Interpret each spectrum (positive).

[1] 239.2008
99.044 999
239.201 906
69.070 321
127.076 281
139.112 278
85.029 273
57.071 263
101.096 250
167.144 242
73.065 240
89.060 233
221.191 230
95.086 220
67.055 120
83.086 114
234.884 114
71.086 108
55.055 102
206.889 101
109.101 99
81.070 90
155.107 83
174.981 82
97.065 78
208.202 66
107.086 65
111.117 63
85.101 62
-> Ion formula C15H27O2+; adduct and structure open. (p = 1.00). Observed at 10.6 min.
Annotated peaks: 239.201 precursor; 221.191 C15H25O+ (H2O lost); 167.144 C11H19O+ (C4H8O lost); 155.107 C9H15O2+ (C6H12 lost); 139.112 C9H15O+ (C6H12O lost); 127.076 C7H11O2+ (C8H16 lost); 111.117 C8H15+ (C7H12O2 lost); 109.101 C8H13+ (C7H14O2 lost); 107.086 C8H11+ (C7H16O2 lost); 101.096 C6H13O+ (C9H14O lost); 99.044 C5H7O2+ (C10H20 lost); 97.065 C6H9O+ (C9H18O lost); 95.086 C7H11+ (C8H16O2 lost); 85.101 C6H13+ (C9H14O2 lost); 85.029 C4H5O2+ (C11H22 lost); 83.086 C6H11+ (C9H16O2 lost); 81.070 C6H9+ (C9H18O2 lost); 73.065 C4H9O+ (C11H18O lost); 71.086 C5H11+ (C10H16O2 lost); 69.070 C5H9+ (C10H18O2 lost); 67.055 C5H7+ (C10H20O2 lost); 57.071 C4H9+ (C11H18O2 lost); 55.055 C4H7+ (C11H20O2 lost)

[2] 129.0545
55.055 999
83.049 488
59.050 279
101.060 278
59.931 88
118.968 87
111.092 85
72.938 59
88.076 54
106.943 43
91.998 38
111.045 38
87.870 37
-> Ion formula C6H9O3+; adduct and structure open. (p = 1.00). Observed at 3.0 min.
Annotated peaks: 101.060 C5H9O2+ (CO lost); 83.049 C5H7O+ (CH2O2 lost); 59.050 C3H7O+ (C3H2O2 lost); 55.055 C4H7+ (C2H2O3 lost)

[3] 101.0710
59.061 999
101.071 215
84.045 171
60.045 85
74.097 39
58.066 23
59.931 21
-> Ion C4H9N2O+, likely [M+H]+ of C4H8N2O; structure open. (p = 0.81). Observed at 13.8 min.
Chance of each structure for C4H8N2O [M+H]+: 0.10 N-(1-aminoethylidene)acetamide, CC(=O)N=C(C)N; 0.05 N-(methyliminomethyl)acetamide, CN=CNC(C)=O; 0.85 other
Annotated peaks: 101.071 precursor; 84.045 C4H6NO+ (NH3 lost); 60.045 C2H6NO+ (C2H3N lost); 59.061 C2H7N2+ (C2H2O lost)

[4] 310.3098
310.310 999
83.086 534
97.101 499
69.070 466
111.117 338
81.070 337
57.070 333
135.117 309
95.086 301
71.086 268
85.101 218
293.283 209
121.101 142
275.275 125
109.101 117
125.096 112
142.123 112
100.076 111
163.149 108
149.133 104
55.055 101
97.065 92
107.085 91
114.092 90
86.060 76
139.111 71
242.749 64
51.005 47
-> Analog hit: FA 22:1 amide | [M+H]+ | delta -28.0313 | -C2H4. Ion C20H40NO+, neutral C20H39NO. Most simply C2H4 fewer (chain two carbons shorter), position undetermined. The scaffold is a hypothesis. Observed at 2.6 min.
Annotated peaks: 310.310 precursor; 293.283 C20H37O+ (NH3 lost); 163.149 C12H19+ (C8H21NO lost); 149.133 C11H17+ (C9H23NO lost); 142.123 C8H16NO+ (C12H24 lost); 139.111 C9H15O+ (C11H25N lost); 135.117 C10H15+ (C10H25NO lost); 125.096 C8H13O+ (C12H27N lost); 121.101 C9H13+ (C11H27NO lost); 114.092 C6H12NO+ (C14H28 lost); 111.117 C8H15+ (C12H25NO lost); 109.101 C8H13+; 107.085 C8H11+; 100.076 C5H10NO+; 97.101 C7H13+; 97.065 C6H9O+; 95.086 C7H11+; 86.060 C4H8NO+; 85.101 C6H13+; 83.086 C6H11+; 81.070 C6H9+; 71.086 C5H11+; 69.070 C5H9+; 57.070 C4H9+; 55.055 C4H7+

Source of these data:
MS platform: Q Exactive
Study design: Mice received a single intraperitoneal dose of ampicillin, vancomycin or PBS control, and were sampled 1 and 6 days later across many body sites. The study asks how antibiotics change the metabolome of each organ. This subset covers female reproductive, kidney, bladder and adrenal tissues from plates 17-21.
Run type: blank
Method: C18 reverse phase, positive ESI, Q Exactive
Data set: ABX 3D Mouse Plates 17-21
Accession: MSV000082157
